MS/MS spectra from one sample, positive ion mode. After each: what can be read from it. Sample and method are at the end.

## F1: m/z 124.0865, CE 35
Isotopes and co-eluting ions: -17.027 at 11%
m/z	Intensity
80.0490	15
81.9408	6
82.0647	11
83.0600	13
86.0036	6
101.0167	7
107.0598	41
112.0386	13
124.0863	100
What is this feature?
The ion is C6H10N3+. Retention time: 4.4 min.
Peak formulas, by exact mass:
  m/z 80.0490 C5H6N+
  m/z 82.0647 C5H8N+
  m/z 83.0600 C4H7N2+
  m/z 107.0598 C6H7N2+
  m/z 124.0863 C6H10N3+ (precursor)

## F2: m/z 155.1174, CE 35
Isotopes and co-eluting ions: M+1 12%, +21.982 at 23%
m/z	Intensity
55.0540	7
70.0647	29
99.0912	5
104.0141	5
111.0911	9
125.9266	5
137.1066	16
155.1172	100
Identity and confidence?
The ion is C8H15N2O+. Retention time: 4.4 min.
Peak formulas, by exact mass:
  m/z 55.0540 C4H7+
  m/z 70.0647 C4H8N+
  m/z 99.0912 C5H11N2+
  m/z 111.0911 C6H11N2+
  m/z 137.1066 C8H13N2+
  m/z 155.1172 C8H15N2O+ (precursor)
Candidates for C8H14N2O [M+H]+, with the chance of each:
  2-[2-[(Z)-prop-1-enyl]-4,5-dihydroimidazol-1-yl]ethanol, CC=CC1=NCCN1CCO, p=20%
  other, p=80%

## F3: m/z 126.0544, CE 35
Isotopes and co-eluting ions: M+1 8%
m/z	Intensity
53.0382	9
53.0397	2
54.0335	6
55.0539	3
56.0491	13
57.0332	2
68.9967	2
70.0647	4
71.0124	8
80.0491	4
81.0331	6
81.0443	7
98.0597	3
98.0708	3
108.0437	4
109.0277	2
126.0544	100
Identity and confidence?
The ion is C6H8NO2+. Retention time: 4.4 min.
Peak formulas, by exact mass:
  m/z 53.0382 C4H5+
  m/z 54.0335 C3H4N+
  m/z 55.0539 C4H7+
  m/z 56.0491 C3H6N+
  m/z 57.0332 C3H5O+
  m/z 68.9967 C3HO2+
  m/z 70.0647 C4H8N+
  m/z 71.0124 C3H3O2+
  m/z 80.0491 C5H6N+
  m/z 81.0331 C5H5O+
  m/z 98.0597 C5H8NO+
  m/z 108.0437 C6H6NO+
  m/z 109.0277 C6H5O2+
  m/z 126.0544 C6H8NO2+ (precursor)

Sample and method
Organism or sample type: Homo sapiens
Acquired on: Obitrap ID-X Tribrid
Method: HILIC, positive ESI, metabolomics
Decomposition stage: Skeletonised
Time: 219 days post-mortem
Material: tibial bone
Clinical group: deceased body donor
Study: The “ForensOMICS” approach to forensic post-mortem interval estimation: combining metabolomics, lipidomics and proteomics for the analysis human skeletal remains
